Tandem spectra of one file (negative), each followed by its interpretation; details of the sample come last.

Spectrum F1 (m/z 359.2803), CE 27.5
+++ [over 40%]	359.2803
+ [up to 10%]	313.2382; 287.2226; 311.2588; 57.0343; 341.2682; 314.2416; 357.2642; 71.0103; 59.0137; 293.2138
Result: Likely formula C20H40O5 ([M-H]-, ion C20H39O5-). Class: Fatty Acyls.
Peak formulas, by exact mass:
  57.0343 C3H5O-
  59.0137 C2H3O2-
  287.2226 C16H31O4- (C4H8O lost)
  311.2588 C19H35O3- (CH4O2 lost)
  313.2382 C18H33O4- (C2H6O lost)
  359.2803 C20H39O5- (precursor)
Ranked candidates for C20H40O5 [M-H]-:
  ethyl 9,10,18-trihydroxyoctadecanoate, CCOC(=O)CCCCCCCC(O)C(O)CCCCCCCCO, p=10%
  none of these, p=90%

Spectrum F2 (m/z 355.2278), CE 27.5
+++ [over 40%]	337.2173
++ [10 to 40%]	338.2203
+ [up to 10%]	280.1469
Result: Likely formula C23H32O3 ([M-H]-, ion C23H31O3-). Class: Benzene and substituted derivatives.
Peak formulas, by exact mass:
  337.2173 C23H29O2- (H2O lost)
Ranked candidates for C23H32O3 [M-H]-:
  Cc1cc(O)c(C(C)(C)C)cc1C(O)c1cc(C(C)(C)C)c(O)cc1C (in silico), p=15%
  Cc1cc(C(O)c2cc(C)c(O)c(C(C)(C)C)c2)cc(C(C)(C)C)c1O (in silico), p=3%
  none of these, p=82%

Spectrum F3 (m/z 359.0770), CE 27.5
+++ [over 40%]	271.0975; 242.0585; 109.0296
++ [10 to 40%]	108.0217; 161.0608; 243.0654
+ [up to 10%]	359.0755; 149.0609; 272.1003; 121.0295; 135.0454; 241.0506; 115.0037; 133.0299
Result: Likely formula C18H16O8 ([M-H]-, ion C18H15O8-).
Peak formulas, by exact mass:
  108.0217 C6H4O2-•
  109.0296 C6H5O2-
  115.0037 C4H3O4-
  121.0295 C7H5O2-
  133.0299 C8H5O2-
  135.0454 C8H7O2-
  149.0609 C9H9O2-
  161.0608 C10H9O2-
  241.0506 C14H9O4-
  242.0585 C14H10O4-•
  271.0975 C16H15O4- (C2O4 lost)
  359.0755 C18H15O8- (precursor)
Ranked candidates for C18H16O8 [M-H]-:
  O=C(O)C1C(C(=O)O)C(c2ccc(O)c(O)c2)C1c1ccc(O)c(O)c1 (in silico), p=16%
  O=C(O)C1C(c2ccc(O)c(O)c2)C(C(=O)O)C1c1ccc(O)c(O)c1, p=9%
  none of these, p=75%

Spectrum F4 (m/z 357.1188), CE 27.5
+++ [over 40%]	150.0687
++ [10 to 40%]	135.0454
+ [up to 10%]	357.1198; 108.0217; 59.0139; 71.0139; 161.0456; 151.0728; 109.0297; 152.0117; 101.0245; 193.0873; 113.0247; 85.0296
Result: Likely formula C16H22O9 ([M-H]-, ion C16H21O9-).
Peak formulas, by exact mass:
  59.0139 C2H3O2-
  71.0139 C3H3O2-
  101.0245 C4H5O3-
  109.0297 C6H5O2-
  113.0247 C5H5O3-
  135.0454 C8H7O2-
  150.0687 C9H10O2-•
  161.0456 C6H9O5-
  193.0873 C11H13O3-
  357.1198 C16H21O9- (precursor)

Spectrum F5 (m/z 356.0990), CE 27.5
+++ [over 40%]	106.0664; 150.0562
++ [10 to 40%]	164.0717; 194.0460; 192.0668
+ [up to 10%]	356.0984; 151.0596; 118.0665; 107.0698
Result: Likely formula C15H19NO9 ([M-H]-, ion C15H18NO9-). Class: Pyridines and derivatives.
Peak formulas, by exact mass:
  106.0664 C7H8N-
  150.0562 C8H8NO2-
  164.0717 C9H10NO2-
  192.0668 C10H10NO3-
  194.0460 C9H8NO4-
  356.0984 C15H18NO9- (precursor)

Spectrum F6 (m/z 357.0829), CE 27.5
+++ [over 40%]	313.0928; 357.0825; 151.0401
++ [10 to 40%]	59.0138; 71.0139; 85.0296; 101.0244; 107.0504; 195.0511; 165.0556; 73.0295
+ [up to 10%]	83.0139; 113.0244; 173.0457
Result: Likely formula C15H18O10 ([M-H]-, ion C15H17O10-).
Peak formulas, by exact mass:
  59.0138 C2H3O2-
  71.0139 C3H3O2-
  73.0295 C3H5O2-
  83.0139 C4H3O2-
  85.0296 C4H5O2-
  101.0244 C4H5O3-
  107.0504 C7H7O-
  113.0244 C5H5O3-
  151.0401 C8H7O3-
  165.0556 C9H9O3-
  173.0457 C7H9O5-
  195.0511 C6H11O7-
  313.0928 C14H17O8- (CO2 lost)
  357.0825 C15H17O10- (precursor)

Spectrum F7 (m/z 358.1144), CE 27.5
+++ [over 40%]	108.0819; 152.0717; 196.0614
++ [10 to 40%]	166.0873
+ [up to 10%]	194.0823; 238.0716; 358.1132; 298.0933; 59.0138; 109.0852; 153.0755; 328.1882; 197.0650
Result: Composition C15H20NO9-; not identified further.
Peak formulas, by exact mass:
  59.0138 C2H3O2-
  108.0819 C7H10N-
  152.0717 C8H10NO2-
  166.0873 C9H12NO2-
  194.0823 C10H12NO3-
  196.0614 C9H10NO4-
  238.0716 C11H12NO5-
  298.0933 C13H16NO7- (C2H4O2 lost)
  358.1132 C15H20NO9- (precursor)

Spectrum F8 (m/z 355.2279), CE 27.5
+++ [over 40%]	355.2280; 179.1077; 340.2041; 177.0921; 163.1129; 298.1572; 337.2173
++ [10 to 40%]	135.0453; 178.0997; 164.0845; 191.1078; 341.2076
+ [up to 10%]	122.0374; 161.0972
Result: Likely formula C23H32O3 ([M-H]-, ion C23H31O3-).
Peak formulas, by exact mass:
  122.0374 C7H6O2-•
  135.0453 C8H7O2-
  161.0972 C11H13O-
  163.1129 C11H15O-
  164.0845 C10H12O2-•
  177.0921 C11H13O2-
  178.0997 C11H14O2-•
  179.1077 C11H15O2-
  191.1078 C12H15O2-
  298.1572 C19H22O3-•
  337.2173 C23H29O2- (H2O lost)
  340.2041 C22H28O3-•
  355.2280 C23H31O3- (precursor)

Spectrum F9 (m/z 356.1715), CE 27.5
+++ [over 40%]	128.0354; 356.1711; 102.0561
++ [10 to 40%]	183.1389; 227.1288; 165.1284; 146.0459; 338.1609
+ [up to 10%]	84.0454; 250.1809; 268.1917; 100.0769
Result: Composition C17H26NO7-; not identified further. Class: Carboxylic acids and derivatives.
Peak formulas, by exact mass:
  84.0454 C4H6NO-
  102.0561 C4H8NO2-
  128.0354 C5H6NO3-
  146.0459 C5H8NO4-
  165.1284 C11H17O-
  183.1389 C11H19O2-
  227.1288 C12H19O4-
  250.1809 C15H24NO2-
  338.1609 C17H24NO6- (H2O lost)
  356.1711 C17H26NO7- (precursor)

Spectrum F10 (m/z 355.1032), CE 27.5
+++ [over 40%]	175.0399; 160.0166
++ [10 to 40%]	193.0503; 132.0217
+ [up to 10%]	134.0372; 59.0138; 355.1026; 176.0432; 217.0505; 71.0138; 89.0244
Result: Likely formula C16H20O9 ([M-H]-, ion C16H19O9-).
Peak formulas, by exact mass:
  59.0138 C2H3O2-
  71.0138 C3H3O2-
  89.0244 C3H5O3-
  175.0399 C10H7O3-
  193.0503 C10H9O4-
  217.0505 C12H9O4-
  355.1026 C16H19O9- (precursor)
Ranked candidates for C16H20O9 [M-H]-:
  COc1cc(C=CC(=O)OC2C(O)OC(CO)C(O)C2O)ccc1O, p=47%
  HY-N2723, COc1cc(C=CC(=O)OCC2OC(O)C(O)C(O)C2O)ccc1O, p=4%
  Feruloyl Hexoside, COc1cc(C=CC(=O)OC2OC(CO)C(O)C(O)C2O)ccc1O, p=4%
  none of these, p=45%

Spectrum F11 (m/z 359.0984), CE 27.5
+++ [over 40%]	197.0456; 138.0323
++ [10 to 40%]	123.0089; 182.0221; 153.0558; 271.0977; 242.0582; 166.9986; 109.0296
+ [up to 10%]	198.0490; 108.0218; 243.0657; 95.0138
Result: Likely formula C15H20O10 ([M-H]-, ion C15H19O10-). Class: Tannins.
Peak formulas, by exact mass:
  109.0296 C6H5O2-
  138.0323 C7H6O3-•
  153.0558 C8H9O3-
  182.0221 C8H6O5-•
  197.0456 C9H9O5-
  242.0582 C14H10O4-•
  243.0657 C14H11O4-

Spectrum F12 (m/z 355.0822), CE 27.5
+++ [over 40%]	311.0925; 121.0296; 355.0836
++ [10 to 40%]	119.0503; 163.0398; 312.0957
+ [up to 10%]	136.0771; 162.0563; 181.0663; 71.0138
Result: Composition C19H15O7-; not identified further.
Peak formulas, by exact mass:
  119.0503 C8H7O-
  121.0296 C7H5O2-
  163.0398 C9H7O3-
  181.0663 C13H9O-
  311.0925 C18H15O5- (CO2 lost)
  355.0836 C19H15O7- (precursor)

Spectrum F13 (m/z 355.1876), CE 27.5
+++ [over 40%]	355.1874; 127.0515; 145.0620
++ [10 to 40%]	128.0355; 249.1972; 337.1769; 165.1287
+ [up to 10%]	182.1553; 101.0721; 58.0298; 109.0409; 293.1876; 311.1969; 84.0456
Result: Likely formula C17H28N2O6 ([M-H]-, ion C17H27N2O6-).
Peak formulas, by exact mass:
  58.0298 C2H4NO-
  84.0456 C4H6NO-
  101.0721 C4H9N2O-
  109.0409 C5H5N2O-
  127.0515 C5H7N2O2-
  128.0355 C5H6NO3-
  145.0620 C5H9N2O3-
  165.1287 C11H17O-
  182.1553 C11H20NO-
  249.1972 C15H25N2O-
  293.1876 C16H25N2O3- (CH2O3 lost)
  337.1769 C17H25N2O5- (H2O lost)
  355.1874 C17H27N2O6- (precursor)

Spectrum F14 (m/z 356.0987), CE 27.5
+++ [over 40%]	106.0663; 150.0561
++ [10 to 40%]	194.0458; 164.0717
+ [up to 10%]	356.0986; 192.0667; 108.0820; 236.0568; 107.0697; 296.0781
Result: Likely formula C15H19NO9 ([M-H]-, ion C15H18NO9-). Class: Pyridines and derivatives.
Peak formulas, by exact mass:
  106.0663 C7H8N-
  108.0820 C7H10N-
  150.0561 C8H8NO2-
  164.0717 C9H10NO2-
  192.0667 C10H10NO3-
  194.0458 C9H8NO4-
  236.0568 C11H10NO5-
  356.0986 C15H18NO9- (precursor)

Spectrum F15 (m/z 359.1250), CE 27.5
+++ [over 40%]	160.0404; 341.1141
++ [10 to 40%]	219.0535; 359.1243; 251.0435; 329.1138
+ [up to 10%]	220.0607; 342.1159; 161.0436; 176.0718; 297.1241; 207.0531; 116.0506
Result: Ion formula probably C18H19N2O6-.
Peak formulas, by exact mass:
  160.0404 C9H6NO2-
  176.0718 C10H10NO2-
  219.0535 C11H9NO4-•
  251.0435 C11H9NO6-•
  297.1241 C17H17N2O3- (CH2O3 lost)
  329.1138 C17H17N2O5- (CH2O lost)
  341.1141 C18H17N2O5- (H2O lost)
  359.1243 C18H19N2O6- (precursor)

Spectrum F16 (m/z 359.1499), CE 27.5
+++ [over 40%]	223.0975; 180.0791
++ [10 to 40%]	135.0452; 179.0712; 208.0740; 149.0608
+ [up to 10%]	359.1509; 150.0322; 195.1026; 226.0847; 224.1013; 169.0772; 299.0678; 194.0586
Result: Composition C20H23O6-; not identified further.
Peak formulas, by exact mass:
  135.0452 C8H7O2-
  149.0608 C9H9O2-
  179.0712 C10H11O3-
  180.0791 C10H12O3-•
  195.1026 C11H15O3-
  208.0740 C11H12O4-•
  223.0975 C12H15O4-
  359.1509 C20H23O6- (precursor)

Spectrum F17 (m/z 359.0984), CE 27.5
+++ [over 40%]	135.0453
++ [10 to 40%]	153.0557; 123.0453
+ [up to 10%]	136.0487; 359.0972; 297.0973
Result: Likely formula C15H20O10 ([M-H]-, ion C15H19O10-). Class: Organooxygen compounds.
Peak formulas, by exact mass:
  123.0453 C7H7O2-
  135.0453 C8H7O2-
  153.0557 C8H9O3-
  359.0972 C15H19O10- (precursor)

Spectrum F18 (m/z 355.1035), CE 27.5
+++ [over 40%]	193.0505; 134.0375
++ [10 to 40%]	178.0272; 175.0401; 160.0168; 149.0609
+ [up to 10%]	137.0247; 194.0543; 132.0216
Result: [M-H]- of C16H20O9: Feruloyl Hexoside, COc1cc(C=CC(=O)OC2OC(CO)C(O)C(O)C2O)ccc1O, or an isomer much like it. Class: Cinnamic acids and derivatives.
Peak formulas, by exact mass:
  134.0375 C8H6O2-•
  137.0247 C7H5O3-
  149.0609 C9H9O2-
  175.0401 C10H7O3-
  178.0272 C9H6O4-•
  193.0505 C10H9O4-
Ranked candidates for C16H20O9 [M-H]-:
  Feruloyl Hexoside, COc1cc(C=CC(=O)OC2OC(CO)C(O)C(O)C2O)ccc1O, p=41%
  none of these, p=59%

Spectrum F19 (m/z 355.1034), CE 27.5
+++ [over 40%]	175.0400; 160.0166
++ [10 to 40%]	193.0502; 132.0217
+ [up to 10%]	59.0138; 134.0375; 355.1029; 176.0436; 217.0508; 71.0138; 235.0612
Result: Likely formula C16H20O9 ([M-H]-, ion C16H19O9-). Class: Cinnamic acids and derivatives.
Peak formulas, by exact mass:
  59.0138 C2H3O2-
  71.0138 C3H3O2-
  175.0400 C10H7O3-
  193.0502 C10H9O4-
  217.0508 C12H9O4-
  235.0612 C12H11O5-
  355.1029 C16H19O9- (precursor)
Ranked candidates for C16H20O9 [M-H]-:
  COc1cc(C=CC(=O)OC2C(O)OC(CO)C(O)C2O)ccc1O, p=47%
  HY-N2723, COc1cc(C=CC(=O)OCC2OC(O)C(O)C(O)C2O)ccc1O, p=4%
  Feruloyl Hexoside, COc1cc(C=CC(=O)OC2OC(CO)C(O)C(O)C2O)ccc1O, p=4%
  none of these, p=45%

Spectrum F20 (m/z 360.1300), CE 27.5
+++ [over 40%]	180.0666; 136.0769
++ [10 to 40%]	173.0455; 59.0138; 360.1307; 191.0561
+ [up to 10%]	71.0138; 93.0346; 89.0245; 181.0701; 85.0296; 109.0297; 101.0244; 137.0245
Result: Likely formula C15H23NO9 ([M-H]-, ion C15H22NO9-).
Peak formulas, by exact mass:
  59.0138 C2H3O2-
  71.0138 C3H3O2-
  85.0296 C4H5O2-
  89.0245 C3H5O3-
  93.0346 C6H5O-
  109.0297 C6H5O2-
  136.0769 C8H10NO-
  173.0455 C7H9O5-
  180.0666 C9H10NO3-
  191.0561 C7H11O6-
  360.1307 C15H22NO9- (precursor)

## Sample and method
Organism listed for the study: Tamarindus indica
Instrument: Q Exactive
Dataset: Reference metabolome of Tamarindus indica, several tissues, redundant spectra removed
